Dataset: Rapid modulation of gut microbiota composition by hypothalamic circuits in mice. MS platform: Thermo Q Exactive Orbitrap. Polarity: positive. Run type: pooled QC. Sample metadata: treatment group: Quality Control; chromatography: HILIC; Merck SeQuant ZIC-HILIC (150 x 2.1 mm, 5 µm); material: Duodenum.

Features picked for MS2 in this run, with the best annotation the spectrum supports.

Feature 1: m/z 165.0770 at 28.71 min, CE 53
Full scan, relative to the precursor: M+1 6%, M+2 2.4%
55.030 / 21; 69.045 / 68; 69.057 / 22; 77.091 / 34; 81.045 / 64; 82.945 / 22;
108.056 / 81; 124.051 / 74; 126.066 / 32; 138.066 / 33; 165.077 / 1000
Ion formula C7H9N4O+; adduct and structure open. (p = 1.00).
Fragment ions: 165.077 precursor; 138.066 C6H8N3O+ loss of HCN; 126.066 C5H8N3O+ loss of C2HN; 124.051 C5H6N3O+ loss of C2H3N; 108.056 C5H6N3+ loss of C2H3NO; 81.045 C4H5N2+ loss of C3H4N2O; 69.045 C3H5N2+ loss of C4H4N2O; 55.030 C2H3N2+

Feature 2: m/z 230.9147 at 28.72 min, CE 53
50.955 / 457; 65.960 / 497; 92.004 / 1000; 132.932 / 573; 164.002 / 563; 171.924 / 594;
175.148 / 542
No confident match or formula.

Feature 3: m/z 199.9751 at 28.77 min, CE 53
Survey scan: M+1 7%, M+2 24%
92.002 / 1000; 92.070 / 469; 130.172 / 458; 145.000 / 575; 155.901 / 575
Unassigned.

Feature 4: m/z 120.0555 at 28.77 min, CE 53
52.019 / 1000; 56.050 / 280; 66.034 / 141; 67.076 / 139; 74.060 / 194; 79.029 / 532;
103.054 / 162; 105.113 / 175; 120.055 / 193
Ion formula C6H6N3+; adduct and structure open. (p = 0.99).
Fragment ions: 120.055 precursor; 79.029 C4H3N2+ loss of C2H3N; 66.034 C4H4N+ loss of C2H2N2; 52.019 C3H2N+ loss of C3H4N2

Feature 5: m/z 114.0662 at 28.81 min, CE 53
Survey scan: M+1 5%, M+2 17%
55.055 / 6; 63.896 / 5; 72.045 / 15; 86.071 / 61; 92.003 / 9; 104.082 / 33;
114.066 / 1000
Ion formula C4H8N3O+; adduct and structure open. (p = 1.00).
Candidates, with the chance of each: 0.14 Creatinine, Cn1cc(O)nc1N as [M+H]+; 0.12 Creatine, CN(CC(=O)O)C(=N)N as [M+H-H2O]+; 0.74 not listed
Fragment ions: 114.066 precursor; 86.071 C3H8N3+ loss of CO; 72.045 C3H6NO+ loss of CH2N2

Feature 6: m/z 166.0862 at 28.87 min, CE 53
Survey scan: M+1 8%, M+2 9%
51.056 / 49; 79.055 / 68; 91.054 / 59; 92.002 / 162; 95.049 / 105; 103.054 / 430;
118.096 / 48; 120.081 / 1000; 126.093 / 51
Putatively Phenylalanine (C9H11NO2, [M+H]+): C(N)(Cc1ccccc1)C(=O)O.
Fragment ions: 120.081 C8H10N+ phenylalanine immonium; 103.054 C8H7+ loss of CH5NO2; 95.049 C6H7O+ loss of C3H5NO; 91.054 C7H7+ benzyl/tropylium; 79.055 C6H7+ loss of C3H5NO2

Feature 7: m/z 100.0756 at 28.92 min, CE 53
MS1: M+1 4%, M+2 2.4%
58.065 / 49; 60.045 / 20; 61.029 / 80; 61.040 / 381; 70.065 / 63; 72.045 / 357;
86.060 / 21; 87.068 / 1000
Ion formula C5H10NO+; adduct and structure open. (p = 0.90).
Fragment ions: 72.045 C3H6NO+ loss of C2H4; 70.065 C4H8N+ loss of CH2O; 58.065 C3H8N+ loss of C2H2O

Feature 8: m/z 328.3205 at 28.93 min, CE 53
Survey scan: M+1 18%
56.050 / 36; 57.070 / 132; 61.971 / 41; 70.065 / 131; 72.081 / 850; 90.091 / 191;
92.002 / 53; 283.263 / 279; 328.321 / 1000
C20H42NO2+; most likely C20H41NO2 as [M+H]+. No structure assigned. (p = 0.98).
Candidates for C20H41NO2 [M+H]+, with the chance of each: 0.16 2-(dimethylamino)ethyl hexadecanoate, CCCCCCCCCCCCCCCC(=O)OCCN(C)C; 0.09 1-(dimethylamino)ethyl hexadecanoate, CCCCCCCCCCCCCCCC(=O)OC(C)N(C)C; 0.75 not listed
Fragment ions: 328.321 precursor; 283.263 C18H35O2+ loss of C2H7N; 90.091 C4H12NO+; 72.081 C4H10N+; 70.065 C4H8N+; 57.070 C4H9+; 56.050 C3H6N+

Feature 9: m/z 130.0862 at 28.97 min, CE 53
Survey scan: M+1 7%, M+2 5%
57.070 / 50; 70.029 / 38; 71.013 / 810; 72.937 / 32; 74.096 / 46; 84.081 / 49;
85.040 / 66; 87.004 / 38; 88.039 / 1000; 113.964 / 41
C6H12NO2+; most likely C6H11NO2 as [M+H]+. No structure assigned. (p = 0.95).
Candidates for C6H11NO2 [M+H]+, with the chance of each: 0.09 CC(C)NC(=O)C=CO (in silico); 0.03 3-propoxyprop-2-enamide, CCCOC=CC(N)=O; 0.03 3-hydroxy-N-propylprop-2-enamide, CCCNC(=O)C=CO; 0.85 not listed
Fragment ions: 88.039 C3H6NO2+ loss of C3H6; 84.081 C5H10N+ loss of CH2O2; 74.096 C4H12N+ loss of C2O2; 71.013 C3H3O2+ loss of C3H9N; 57.070 C4H9+ loss of C2H3NO2

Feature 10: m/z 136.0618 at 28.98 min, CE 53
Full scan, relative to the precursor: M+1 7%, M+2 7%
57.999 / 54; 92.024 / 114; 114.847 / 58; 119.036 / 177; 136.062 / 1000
Ion formula C5H6N5+; adduct and structure open. (p = 1.00).
Fragment ions: 136.062 precursor; 119.036 C5H3N4+ loss of NH3; 92.024 C4H2N3+ loss of CH4N2

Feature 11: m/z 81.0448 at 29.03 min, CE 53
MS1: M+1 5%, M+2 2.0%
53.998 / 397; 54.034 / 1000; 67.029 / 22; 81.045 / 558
Ion formula C4H5N2+; adduct and structure open. May be an in-source fragment. (p = 0.99).
Fragment ions: 81.045 precursor; 54.034 C3H4N+ loss of HCN

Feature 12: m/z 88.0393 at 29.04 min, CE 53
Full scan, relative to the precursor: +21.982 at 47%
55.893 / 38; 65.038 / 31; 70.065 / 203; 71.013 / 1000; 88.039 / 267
Ion formula C3H6NO2+; adduct and structure open. (p = 1.00).
Fragment ions: 88.039 precursor; 71.013 C3H3O2+ loss of NH3
